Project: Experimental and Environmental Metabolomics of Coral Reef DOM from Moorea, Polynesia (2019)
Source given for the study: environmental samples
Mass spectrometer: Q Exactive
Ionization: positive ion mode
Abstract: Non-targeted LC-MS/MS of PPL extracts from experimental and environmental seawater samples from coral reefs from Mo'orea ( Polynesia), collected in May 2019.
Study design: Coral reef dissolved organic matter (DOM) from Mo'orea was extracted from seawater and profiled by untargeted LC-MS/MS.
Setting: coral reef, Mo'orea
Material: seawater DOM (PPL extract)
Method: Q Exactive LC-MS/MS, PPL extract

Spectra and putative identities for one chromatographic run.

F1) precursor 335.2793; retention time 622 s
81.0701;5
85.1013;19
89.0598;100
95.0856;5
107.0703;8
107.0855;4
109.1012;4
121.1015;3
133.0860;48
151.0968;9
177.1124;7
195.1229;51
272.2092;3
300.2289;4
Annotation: C18H39O5+; most likely C18H38O5 as [M+H]+. No structure assigned. Class: Organooxygen compounds.
Structure candidates for C18H38O5 [M+H]+, most likely first: 2-[2-[2-(2-decoxyethoxy)ethoxy]ethoxy]ethanol, CCCCCCCCCCOCCOCCOCCOCCO (0.30) | 2-[2-[2-[2-(3-methylnonoxy)ethoxy]ethoxy]ethoxy]ethanol, CCCCCCC(C)CCOCCOCCOCCOCCO (0.07) | 2-[2-[2-[2-(8-methylnonoxy)ethoxy]ethoxy]ethoxy]ethanol, CC(C)CCCCCCCOCCOCCOCCOCCO (0.06) | 2-[2-[2-[2-(7-methylnonoxy)ethoxy]ethoxy]ethoxy]ethanol, CCC(C)CCCCCCOCCOCCOCCOCCO (0.03) | not listed (0.54)
Peaks: 81.0701 = C6H9+ | 85.1013 = C6H13+ | 95.0856 = C7H11+ | 107.0703 = C4H11O3+ | 109.1012 = C8H13+ | 151.0968 = C6H15O4+ (loss of C12H24O) | 195.1229 = C8H19O5+ (loss of C10H20)

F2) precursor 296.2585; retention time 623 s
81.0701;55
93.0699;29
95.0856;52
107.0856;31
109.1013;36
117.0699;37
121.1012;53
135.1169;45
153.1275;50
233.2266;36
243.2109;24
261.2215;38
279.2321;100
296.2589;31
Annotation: Composition C18H34NO2+; not identified further.
Peaks: 81.0701 = C6H9+ | 93.0699 = C7H9+ | 95.0856 = C7H11+ | 107.0856 = C8H11+ (loss of C10H23NO2) | 109.1013 = C8H13+ (loss of C10H21NO2) | 117.0699 = C9H9+ (loss of C9H25NO2) | 121.1012 = C9H13+ (loss of C9H21NO2) | 135.1169 = C10H15+ (loss of C8H19NO2) | 153.1275 = C10H17O+ (loss of C8H17NO) | 233.2266 = C17H29+ (loss of CH5NO2) | 243.2109 = C18H27+ (loss of 2 H2O + NH3) | 261.2215 = C18H29O+ (loss of H2O + NH3) | 279.2321 = C18H31O2+ (loss of NH3) | 296.2589 = C18H34NO2+ (precursor)

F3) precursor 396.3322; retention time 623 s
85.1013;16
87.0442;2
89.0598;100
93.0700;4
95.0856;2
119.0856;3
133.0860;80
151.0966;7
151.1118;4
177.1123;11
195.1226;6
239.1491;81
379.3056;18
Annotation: C20H46NO6+; most likely C20H42O6 as [M+NH4]+. No structure assigned. Class: Organooxygen compounds.
Structure candidates for C20H42O6 [M+NH4]+, most likely first: 2-[2-[2-[2-(2-decoxyethoxy)ethoxy]ethoxy]ethoxy]ethanol, CCCCCCCCCCOCCOCCOCCOCCOCCO (0.52) | CCCCC(C)CCCCOCCOCCOCCOCCOCCO (0.06) | CCCCCCC(C)CCOCCOCCOCCOCCOCCO (0.05) | CC(C)CCCCCCCOCCOCCOCCOCCOCCO (0.04) | CCCCCC(C)CCCOCCOCCOCCOCCOCCO (0.04) | not listed (0.29)
Peaks: 85.1013 = C6H13+ | 89.0598 = C4H9O2+ | 133.0860 = C6H13O3+ | 151.0966 = C6H15O4+ | 177.1123 = C8H17O4+ | 195.1226 = C8H19O5+ | 239.1491 = C10H23O6+ (loss of C10H23N) | 379.3056 = C20H43O6+ (loss of NH3)

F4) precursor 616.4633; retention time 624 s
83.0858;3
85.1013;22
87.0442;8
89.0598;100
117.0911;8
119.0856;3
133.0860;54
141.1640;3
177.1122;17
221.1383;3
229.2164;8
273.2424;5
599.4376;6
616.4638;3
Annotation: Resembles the [M+NH4]+ spectrum of Polidocanol (CCCCCCCCCCCCOCCOCCOCCOCCOCCOCCOCCOCCOCCO, m/z 600.4681); the precursor differs by +O. Ion C30H66NO11+, neutral C30H62O11. Probably an extra oxygen (hydroxylated or oxidized form); the site is not known. The scaffold is a hypothesis.
Peaks: 83.0858 = C6H11+ | 85.1013 = C6H13+ | 87.0442 = C4H7O2+ | 89.0598 = C4H9O2+ | 117.0911 = C6H13O2+ | 133.0860 = C6H13O3+ | 177.1122 = C8H17O4+ | 221.1383 = C10H21O5+ | 229.2164 = C14H29O2+ | 273.2424 = C16H33O3+ | 599.4376 = C30H63O11+ (loss of NH3) | 616.4638 = C30H66NO11+ (precursor)

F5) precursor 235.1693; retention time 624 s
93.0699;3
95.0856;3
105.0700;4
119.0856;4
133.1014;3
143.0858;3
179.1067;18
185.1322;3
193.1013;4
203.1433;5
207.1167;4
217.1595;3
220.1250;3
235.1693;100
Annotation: Composition C15H23O2+; not identified further.
Peaks: 93.0699 = C7H9+ (loss of C8H14O2) | 95.0856 = C7H11+ (loss of C8H12O2) | 105.0700 = C8H9+ (loss of C7H14O2) | 119.0856 = C9H11+ (loss of C6H12O2) | 133.1014 = C10H13+ (loss of C5H10O2) | 179.1067 = C11H15O2+ (loss of C4H8) | 185.1322 = C14H17+ (loss of CH6O2) | 203.1433 = C14H19O+ (loss of CH4O) | 217.1595 = C15H21O+ (loss of H2O) | 235.1693 = C15H23O2+ (precursor)

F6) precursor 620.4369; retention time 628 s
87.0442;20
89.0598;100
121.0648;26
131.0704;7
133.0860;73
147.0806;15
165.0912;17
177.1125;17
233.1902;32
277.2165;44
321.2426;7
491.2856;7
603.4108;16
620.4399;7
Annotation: Level 3: related to the [M+NH4]+ ion of Nonoxynol-9, CCCCCCCCCc1ccc(OCCOCCOCCOCCOCCOCCOCCOCCOCCO)cc1, with -CH2 (-14.0157 Da). Ion C32H62NO10+, neutral C32H58O10. Reads as one CH2 fewer (demethylated form or lower homolog). The formula is firmer than the structure.
Peaks: 87.0442 = C4H7O2+ | 89.0598 = C4H9O2+ | 121.0648 = C8H9O+ | 131.0704 = C6H11O3+ | 133.0860 = C6H13O3+ | 147.0806 = C10H11O+ | 165.0912 = C10H13O2+ | 177.1125 = C8H17O4+ | 233.1902 = C16H25O+ | 277.2165 = C18H29O2+ | 321.2426 = C20H33O3+ | 491.2856 = C24H43O10+ (loss of C8H19N) | 603.4108 = C32H59O10+ (loss of NH3) | 620.4399 = C32H62NO10+ (precursor)

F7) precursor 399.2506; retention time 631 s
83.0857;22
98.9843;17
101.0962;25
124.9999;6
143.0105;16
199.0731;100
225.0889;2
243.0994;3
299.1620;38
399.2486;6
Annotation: C18H39O7P, seen as [M+H]+. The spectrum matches Tri(butoxyethyl)phosphate, C(COCCCC)OP(=O)(OCCOCCCC)OCCOCCCC (MSI level 2). (Organic phosphoric acids and derivatives).
Peaks: 83.0857 = C6H11+ | 98.9843 = H4O4P+ | 101.0962 = C6H13O+ from *CCOCCCC | 124.9999 = C2H6O4P+ | 143.0105 = C2H8O5P+ | 199.0731 = C6H16O5P+ | 225.0889 = C8H18O5P+ (loss of C10H22O2) | 243.0994 = C8H20O6P+ (loss of C10H20O) | 299.1620 = C12H28O6P+ from *OP(=O)(OCCOCCCC)OCCOCCCC | 399.2486 = C18H40O7P+ (precursor)

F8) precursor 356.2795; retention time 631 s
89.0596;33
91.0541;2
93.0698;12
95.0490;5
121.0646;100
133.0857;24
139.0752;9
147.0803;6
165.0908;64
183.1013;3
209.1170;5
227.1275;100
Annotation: Composition C20H38NO4+; not identified further. Class: Benzene and substituted derivatives.
Peaks: 93.0698 = C7H9+ | 95.0490 = C6H7O+ | 121.0646 = C8H9O+ | 139.0752 = C8H11O2+ | 147.0803 = C10H11O+ | 165.0908 = C10H13O2+ (loss of C10H25NO2) | 227.1275 = C12H19O4+ (loss of C8H19N)

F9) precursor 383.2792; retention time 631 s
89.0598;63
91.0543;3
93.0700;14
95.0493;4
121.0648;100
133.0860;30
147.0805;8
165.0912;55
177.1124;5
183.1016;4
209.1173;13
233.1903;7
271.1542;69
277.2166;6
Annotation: Composition C22H39O5+; not identified further. Class: Benzene and substituted derivatives. Possibly formed in the source.
Peaks: 93.0700 = C7H9+ | 121.0648 = C8H9O+ | 147.0805 = C10H11O+ | 165.0912 = C10H13O2+ | 183.1016 = C10H15O3+ | 209.1173 = C12H17O3+ (loss of C10H22O2) | 233.1903 = C16H25O+ (loss of C6H14O4) | 271.1542 = C14H23O5+ (loss of C8H16) | 277.2166 = C18H29O2+ (loss of C4H10O3)

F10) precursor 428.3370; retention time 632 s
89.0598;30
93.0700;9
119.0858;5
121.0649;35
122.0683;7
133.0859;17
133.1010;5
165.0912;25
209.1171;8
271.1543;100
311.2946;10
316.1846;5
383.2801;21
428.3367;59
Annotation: C24H46NO5+; most likely C24H42O5 as [M+NH4]+. No structure assigned. Class: Benzene and substituted derivatives.
Structure candidates for C24H42O5 [M+NH4]+, most likely first: CCOCCOCCOCCOCCOc1ccc(C(C)(C)CC(C)(C)C)cc1 (0.30) | not listed (0.70)
Peaks: 93.0700 = C7H9+ | 119.0858 = C9H11+ | 121.0649 = C8H9O+ | 133.1010 = C10H13+ | 165.0912 = C10H13O2+ | 209.1171 = C12H17O3+ | 271.1543 = C14H23O5+ (loss of C10H23N) | 311.2946 = C20H39O2+ (loss of C4H7NO3) | 383.2801 = C22H39O5+ (loss of C2H7N) | 428.3367 = C24H46NO5+ (precursor)

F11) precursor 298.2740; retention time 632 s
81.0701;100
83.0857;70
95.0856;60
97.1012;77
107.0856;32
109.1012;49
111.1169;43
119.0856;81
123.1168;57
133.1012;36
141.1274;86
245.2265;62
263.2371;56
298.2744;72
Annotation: Composition C18H36NO2+; not identified further. Class: Fatty Acyls.
Peaks: 81.0701 = C6H9+ | 83.0857 = C6H11+ | 95.0856 = C7H11+ | 97.1012 = C7H13+ | 107.0856 = C8H11+ (loss of C10H25NO2) | 109.1012 = C8H13+ (loss of C10H23NO2) | 111.1169 = C8H15+ (loss of C10H21NO2) | 119.0856 = C9H11+ (loss of C9H25NO2) | 123.1168 = C9H15+ (loss of C9H21NO2) | 133.1012 = C10H13+ (loss of C8H23NO2) | 141.1274 = C9H17O+ (loss of C9H19NO) | 245.2265 = C18H29+ (loss of 2 H2O + NH3) | 263.2371 = C18H31O+ (loss of H2O + NH3) | 298.2744 = C18H36NO2+ (precursor)

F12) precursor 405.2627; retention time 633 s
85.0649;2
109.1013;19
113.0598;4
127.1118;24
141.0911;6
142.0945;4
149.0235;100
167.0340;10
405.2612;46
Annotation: C24H37O5+; most likely C24H36O5 as [M+H]+. No structure assigned. Class: Benzene and substituted derivatives.
Structure candidates for C24H36O5 [M+H]+, most likely first: 2-O-octanoyl 1-O-octyl benzene-1,2-dicarboxylate, CCCCCCCCOC(=O)c1ccccc1C(=O)OC(=O)CCCCCCC (0.07) | CCCCC(CC)COC(=O)c1ccccc1C(=O)OCC(CC)CCC(C)=O (in silico) (0.05) | CCCCCCCCOC(=O)c1ccccc1C(=O)OCCCCCCCC=O (in silico) (0.03) | not listed (0.85)
Peaks: 109.1013 = C8H13+ | 127.1118 = C8H15O+ | 141.0911 = C8H13O2+ | 149.0235 = C8H5O3+ | 167.0340 = C8H7O4+ | 405.2612 = C24H37O5+ (precursor)

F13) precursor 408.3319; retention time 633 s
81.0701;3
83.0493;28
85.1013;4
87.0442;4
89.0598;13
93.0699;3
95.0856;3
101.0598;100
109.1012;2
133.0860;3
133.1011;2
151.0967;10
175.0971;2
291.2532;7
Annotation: C21H46NO6+; most likely C21H42O6 as [M+NH4]+. No structure assigned.
Peaks: 83.0493 = C5H7O+ | 85.1013 = C6H13+ | 101.0598 = C5H9O2+ | 151.0967 = C6H15O4+ | 291.2532 = C16H35O4+ (loss of C5H11NO2)

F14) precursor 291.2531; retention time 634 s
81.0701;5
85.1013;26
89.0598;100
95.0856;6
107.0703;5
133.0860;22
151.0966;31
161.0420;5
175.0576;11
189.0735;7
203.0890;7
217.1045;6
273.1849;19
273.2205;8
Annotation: C16H35O4+; most likely C16H34O4 as [M+H]+. No structure assigned. Class: Organooxygen compounds.
Structure candidates for C16H34O4 [M+H]+, most likely first: 2-[2-(2-decoxyethoxy)ethoxy]ethanol, CCCCCCCCCCOCCOCCOCCO (0.30) | 2-[2-[2-(8-methylnonoxy)ethoxy]ethoxy]ethanol, CC(C)CCCCCCCOCCOCCOCCO (0.16) | 2-[2-[2-(7-methylnonoxy)ethoxy]ethoxy]ethanol, CCC(C)CCCCCCOCCOCCOCCO (0.06) | 2-[2-[2-(3-methylnonoxy)ethoxy]ethoxy]ethanol, CCCCCCC(C)CCOCCOCCOCCO (0.06) | not listed (0.42)
Peaks: 81.0701 = C6H9+ | 85.1013 = C6H13+ | 95.0856 = C7H11+ (loss of C9H24O4) | 107.0703 = C4H11O3+ (loss of C12H24O) | 151.0966 = C6H15O4+ (loss of C10H20)

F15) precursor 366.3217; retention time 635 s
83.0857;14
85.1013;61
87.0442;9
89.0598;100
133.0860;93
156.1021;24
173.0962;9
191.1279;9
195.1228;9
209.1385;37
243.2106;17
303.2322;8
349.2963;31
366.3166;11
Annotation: Composition C19H44NO5+; not identified further. Class: Organooxygen compounds.
Peaks: 83.0857 = C6H11+ | 85.1013 = C6H13+ | 87.0442 = C4H7O2+ | 156.1021 = C8H14NO2+ | 191.1279 = C9H19O4+ (loss of C10H25NO) | 195.1228 = C8H19O5+ (loss of C11H25N) | 209.1385 = C9H21O5+ (loss of C10H23N)

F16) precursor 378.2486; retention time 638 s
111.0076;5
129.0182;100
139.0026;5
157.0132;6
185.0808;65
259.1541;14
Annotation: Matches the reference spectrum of Tributyl citrate. Formula C18H32O7, ion [M+NH4]+, structure C(CC)COC(=O)CC(O)(CC(=O)OCCCC)C(=O)OCCCC. Belongs to Organic acids and derivatives / Carboxylic acids and derivatives.
Peaks: 111.0076 = C5H3O3+ | 129.0182 = C5H5O4+ | 157.0132 = C6H5O5+ | 185.0808 = C9H13O4+ (loss of C9H23NO3) | 259.1541 = C13H23O5+ (loss of C5H13NO2)

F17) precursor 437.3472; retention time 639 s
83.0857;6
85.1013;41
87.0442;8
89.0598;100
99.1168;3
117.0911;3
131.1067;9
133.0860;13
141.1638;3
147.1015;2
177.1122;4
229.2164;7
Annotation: Composition C23H49O7+; not identified further. Class: Organooxygen compounds.
Peaks: 83.0857 = C6H11+ | 85.1013 = C6H13+ | 87.0442 = C4H7O2+ | 89.0598 = C4H9O2+ | 131.1067 = C7H15O2+ | 133.0860 = C6H13O3+ | 229.2164 = C14H29O2+

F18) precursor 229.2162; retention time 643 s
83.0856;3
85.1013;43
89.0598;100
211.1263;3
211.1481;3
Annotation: Composition C14H29O2+; not identified further. Class: Fatty Acyls. Possibly formed in the source.
Peaks: 85.1013 = C6H13+ (loss of C8H16O2)

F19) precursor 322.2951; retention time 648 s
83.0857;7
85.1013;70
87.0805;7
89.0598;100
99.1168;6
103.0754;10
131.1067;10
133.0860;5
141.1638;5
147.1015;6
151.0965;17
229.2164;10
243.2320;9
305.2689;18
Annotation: C17H40NO4+; most likely C17H36O4 as [M+NH4]+. No structure assigned. Class: Organooxygen compounds.
Structure candidates for C17H36O4 [M+NH4]+, most likely first: CCCCCCCCCCOCCOCCOCC(C)O (in silico) (0.16) | not listed (0.84)
Peaks: 83.0857 = C6H11+ | 85.1013 = C6H13+ | 87.0805 = C5H11O+ | 99.1168 = C7H15+ | 103.0754 = C5H11O2+ | 131.1067 = C7H15O2+ (loss of C10H25NO2) | 141.1638 = C10H21+ (loss of C7H19NO4) | 147.1015 = C7H15O3+ (loss of C10H25NO) | 151.0965 = C6H15O4+ (loss of C11H25N) | 229.2164 = C14H29O2+ (loss of C3H11NO2) | 243.2320 = C15H31O2+ (loss of C2H9NO2) | 305.2689 = C17H37O4+ (loss of NH3)

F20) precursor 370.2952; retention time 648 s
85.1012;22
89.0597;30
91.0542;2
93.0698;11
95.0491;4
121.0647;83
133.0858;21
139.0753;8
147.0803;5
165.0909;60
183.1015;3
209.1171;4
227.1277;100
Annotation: C21H40NO4+; most likely C21H36O4 as [M+NH4]+. No structure assigned. Class: Phenol ethers.
Structure candidates for C21H36O4 [M+NH4]+, most likely first: CCCCCCC(C)(C)c1ccc(OCCOCCOCCO)cc1 (0.29) | not listed (0.71)
Peaks: 85.1012 = C6H13+ | 93.0698 = C7H9+ | 95.0491 = C6H7O+ | 121.0647 = C8H9O+ | 139.0753 = C8H11O2+ | 147.0803 = C10H11O+ | 165.0909 = C10H13O2+ | 227.1277 = C12H19O4+ (loss of C9H21N)

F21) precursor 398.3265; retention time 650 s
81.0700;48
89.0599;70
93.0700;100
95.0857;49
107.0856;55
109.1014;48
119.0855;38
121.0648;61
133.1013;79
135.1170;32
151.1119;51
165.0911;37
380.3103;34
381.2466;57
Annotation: Composition C23H44NO4+; not identified further.
Peaks: 81.0700 = C6H9+ | 93.0700 = C7H9+ | 95.0857 = C7H11+ | 107.0856 = C8H11+ | 109.1014 = C8H13+ | 119.0855 = C9H11+ | 121.0648 = C8H9O+ | 133.1013 = C10H13+ | 135.1170 = C10H15+ | 151.1119 = C10H15O+ | 165.0911 = C10H13O2+

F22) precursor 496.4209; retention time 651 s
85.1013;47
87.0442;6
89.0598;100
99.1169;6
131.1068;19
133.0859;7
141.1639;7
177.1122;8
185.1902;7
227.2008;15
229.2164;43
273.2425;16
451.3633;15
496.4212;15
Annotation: C26H58NO7+; most likely C26H54O7 as [M+NH4]+. No structure assigned. Class: Organooxygen compounds.
Peaks: 85.1013 = C6H13+ | 87.0442 = C4H7O2+ | 99.1169 = C7H15+ | 131.1068 = C7H15O2+ | 141.1639 = C10H21+ | 185.1902 = C12H25O+ | 227.2008 = C14H27O2+ | 229.2164 = C14H29O2+ | 451.3633 = C24H51O7+ (loss of C2H7N) | 496.4212 = C26H58NO7+ (precursor)

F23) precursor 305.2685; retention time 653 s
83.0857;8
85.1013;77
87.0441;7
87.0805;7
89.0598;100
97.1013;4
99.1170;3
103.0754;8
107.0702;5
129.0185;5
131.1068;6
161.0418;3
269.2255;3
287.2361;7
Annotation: C17H37O4+; most likely C17H36O4 as [M+H]+. No structure assigned. Class: Organooxygen compounds.
Peaks: 83.0857 = C6H11+ | 85.1013 = C6H13+ | 87.0441 = C4H7O2+ | 87.0805 = C5H11O+ | 103.0754 = C5H11O2+ | 107.0702 = C4H11O3+ (loss of C13H26O) | 131.1068 = C7H15O2+ (loss of C10H22O2)

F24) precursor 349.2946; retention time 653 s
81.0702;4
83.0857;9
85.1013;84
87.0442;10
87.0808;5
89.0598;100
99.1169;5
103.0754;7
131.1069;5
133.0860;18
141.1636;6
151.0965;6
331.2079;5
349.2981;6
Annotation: Composition C19H41O5+; not identified further. Class: Organooxygen compounds.
Peaks: 81.0702 = C6H9+ | 83.0857 = C6H11+ | 85.1013 = C6H13+ | 87.0442 = C4H7O2+ | 87.0808 = C5H11O+ | 99.1169 = C7H15+ | 103.0754 = C5H11O2+ | 131.1069 = C7H15O2+ | 141.1636 = C10H21+ | 151.0965 = C6H15O4+ (loss of C13H26O) | 349.2981 = C19H41O5+ (precursor)

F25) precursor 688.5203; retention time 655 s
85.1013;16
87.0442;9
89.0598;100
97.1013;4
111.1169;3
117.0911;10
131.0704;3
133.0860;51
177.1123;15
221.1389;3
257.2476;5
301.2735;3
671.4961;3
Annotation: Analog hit: Polidocanol | CCCCCCCCCCCCOCCOCCOCCOCCOCCOCCOCCOCCOCCO | [M+NH4]+ | delta +88.0524 | +C4H8O2. That gives C34H70O12 ([M+NH4]+). The scaffold is a hypothesis.
Peaks: 85.1013 = C6H13+ | 87.0442 = C4H7O2+ | 89.0598 = C4H9O2+ | 97.1013 = C7H13+ | 111.1169 = C8H15+ | 117.0911 = C6H13O2+ | 131.0704 = C6H11O3+ | 133.0860 = C6H13O3+ | 177.1123 = C8H17O4+ | 221.1389 = C10H21O5+ | 257.2476 = C16H33O2+ | 301.2735 = C18H37O3+ | 671.4961 = C34H71O12+ (loss of NH3)

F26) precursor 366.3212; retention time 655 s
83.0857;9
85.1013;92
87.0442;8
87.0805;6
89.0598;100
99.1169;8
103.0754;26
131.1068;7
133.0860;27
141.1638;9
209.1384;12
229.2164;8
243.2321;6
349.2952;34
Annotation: C19H44NO5+; most likely C19H40O5 as [M+NH4]+. No structure assigned. Class: Organooxygen compounds.
Peaks: 83.0857 = C6H11+ | 85.1013 = C6H13+ | 87.0442 = C4H7O2+ | 87.0805 = C5H11O+ | 99.1169 = C7H15+ | 103.0754 = C5H11O2+ | 131.1068 = C7H15O2+ | 141.1638 = C10H21+ | 209.1384 = C9H21O5+ (loss of C10H23N) | 349.2952 = C19H41O5+ (loss of NH3)

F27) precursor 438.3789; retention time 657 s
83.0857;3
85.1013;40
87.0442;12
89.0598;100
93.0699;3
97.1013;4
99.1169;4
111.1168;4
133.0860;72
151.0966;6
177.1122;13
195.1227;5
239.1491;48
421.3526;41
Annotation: C23H52NO6+; most likely C23H48O6 as [M+NH4]+. No structure assigned. Class: Organooxygen compounds.
Structure candidates for C23H48O6 [M+NH4]+, most likely first: 2-[2-[2-[2-(2-tridecoxyethoxy)ethoxy]ethoxy]ethoxy]ethanol, CCCCCCCCCCCCCOCCOCCOCCOCCOCCO (0.30) | not listed (0.70)
Peaks: 85.1013 = C6H13+ | 87.0442 = C4H7O2+ | 97.1013 = C7H13+ | 111.1168 = C8H15+ | 151.0966 = C6H15O4+ | 195.1227 = C8H19O5+ | 239.1491 = C10H23O6+ (loss of C13H29N) | 421.3526 = C23H49O6+ (loss of NH3)

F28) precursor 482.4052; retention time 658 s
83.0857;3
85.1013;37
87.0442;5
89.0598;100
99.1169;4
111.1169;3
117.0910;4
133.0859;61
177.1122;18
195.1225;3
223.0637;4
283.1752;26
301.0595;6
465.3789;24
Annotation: C25H56NO7+; most likely C25H52O7 as [M+NH4]+. No structure assigned. Class: Organooxygen compounds.
Structure candidates for C25H52O7 [M+NH4]+, most likely first: CCCCCCCCCCCCCOCCOCCOCCOCCOCCOCCO (0.30) | CC(C)CCCCCCCCCCOCCOCCOCCOCCOCCOCCO (0.09) | not listed (0.61)
Peaks: 85.1013 = C6H13+ | 87.0442 = C4H7O2+ | 283.1752 = C12H27O7+ (loss of C13H29N) | 465.3789 = C25H53O7+ (loss of NH3)

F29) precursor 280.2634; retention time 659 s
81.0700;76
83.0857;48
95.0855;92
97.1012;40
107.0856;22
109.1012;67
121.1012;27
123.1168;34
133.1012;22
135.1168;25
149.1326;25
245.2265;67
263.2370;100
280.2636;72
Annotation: Composition C18H34NO+; not identified further. Class: Fatty Acyls.
Peaks: 81.0700 = C6H9+ (loss of C12H25NO) | 83.0857 = C6H11+ (loss of C12H23NO) | 95.0855 = C7H11+ (loss of C11H23NO) | 97.1012 = C7H13+ (loss of C11H21NO) | 107.0856 = C8H11+ (loss of C10H23NO) | 109.1012 = C8H13+ (loss of C10H21NO) | 121.1012 = C9H13+ (loss of C9H21NO) | 123.1168 = C9H15+ (loss of C9H19NO) | 133.1012 = C10H13+ (loss of C8H21NO) | 135.1168 = C10H15+ (loss of C8H19NO) | 149.1326 = C11H17+ (loss of C7H17NO) | 245.2265 = C18H29+ (loss of H2O + NH3) | 263.2370 = C18H31O+ (loss of NH3) | 280.2636 = C18H34NO+ (precursor)

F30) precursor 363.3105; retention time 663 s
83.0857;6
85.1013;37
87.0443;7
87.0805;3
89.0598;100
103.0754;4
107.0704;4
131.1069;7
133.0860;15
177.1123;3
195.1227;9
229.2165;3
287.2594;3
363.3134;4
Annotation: Composition C20H43O5+; not identified further. Class: Organooxygen compounds.
Peaks: 83.0857 = C6H11+ | 85.1013 = C6H13+ | 87.0443 = C4H7O2+ | 103.0754 = C5H11O2+ | 107.0704 = C4H11O3+ | 131.1069 = C7H15O2+ | 195.1227 = C8H19O5+ (loss of C12H24) | 363.3134 = C20H43O5+ (precursor)

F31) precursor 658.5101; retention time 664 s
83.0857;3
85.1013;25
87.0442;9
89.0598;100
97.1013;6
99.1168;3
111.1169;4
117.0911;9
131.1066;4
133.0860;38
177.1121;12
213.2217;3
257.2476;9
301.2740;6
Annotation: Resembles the [M+NH4]+ spectrum of Polidocanol (CCCCCCCCCCCCOCCOCCOCCOCCOCCOCCOCCOCCOCCO, m/z 600.4681); the precursor differs by +C3H6O. Formula C33H68O11, [M+NH4]+. The link is tentative.
Peaks: 83.0857 = C6H11+ | 85.1013 = C6H13+ | 87.0442 = C4H7O2+ | 89.0598 = C4H9O2+ | 97.1013 = C7H13+ | 99.1168 = C7H15+ | 111.1169 = C8H15+ | 117.0911 = C6H13O2+ | 131.1066 = C7H15O2+ | 133.0860 = C6H13O3+ | 177.1121 = C8H17O4+ | 213.2217 = C14H29O+ | 257.2476 = C16H33O2+ | 301.2740 = C18H37O3+

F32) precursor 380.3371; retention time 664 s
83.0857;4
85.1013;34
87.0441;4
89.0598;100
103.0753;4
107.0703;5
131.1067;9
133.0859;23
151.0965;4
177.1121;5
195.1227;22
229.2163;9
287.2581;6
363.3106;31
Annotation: 3,6,9,12-Tetraoxatetracosan-1-ol, CCCCCCCCCCCCOCCOCCOCCOCCO or a close isomer (C20H42O5, [M+NH4]+). Class: Organooxygen compounds.
Structure candidates for C20H42O5 [M+NH4]+, most likely first: 3,6,9,12-Tetraoxatetracosan-1-ol, CCCCCCCCCCCCOCCOCCOCCOCCO (0.32) | CCCCCCCCCCOCCOCCOCC(C)OCC(C)O (in silico) (0.07) | not listed (0.61)
Peaks: 83.0857 = C6H11+ | 85.1013 = C6H13+ | 87.0441 = C4H7O2+ | 103.0753 = C5H11O2+ | 107.0703 = C4H11O3+ | 131.1067 = C7H15O2+ | 195.1227 = C8H19O5+ (loss of C12H27N) | 287.2581 = C17H35O3+ (loss of C3H11NO2) | 363.3106 = C20H43O5+ (loss of NH3)

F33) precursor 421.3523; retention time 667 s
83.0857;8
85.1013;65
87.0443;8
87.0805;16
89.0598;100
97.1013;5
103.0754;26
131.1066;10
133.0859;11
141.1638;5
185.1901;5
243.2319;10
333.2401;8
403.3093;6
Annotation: C23H49O6+; most likely C23H48O6 as [M+H]+. No structure assigned. Class: Organooxygen compounds.
Structure candidates for C23H48O6 [M+H]+, most likely first: 2-[2-[2-[2-(2-tridecoxyethoxy)ethoxy]ethoxy]ethoxy]ethanol, CCCCCCCCCCCCCOCCOCCOCCOCCOCCO (0.30) | CCCCCCC(C)CCCCCOCCOCCOCCOCCOCCO (in silico) (0.03) | not listed (0.67)
Peaks: 83.0857 = C6H11+ | 85.1013 = C6H13+ | 87.0443 = C4H7O2+ | 87.0805 = C5H11O+ | 97.1013 = C7H13+ | 103.0754 = C5H11O2+ | 131.1066 = C7H15O2+ | 141.1638 = C10H21+ | 185.1901 = C12H25O+ | 243.2319 = C15H31O2+ (loss of C8H18O4)
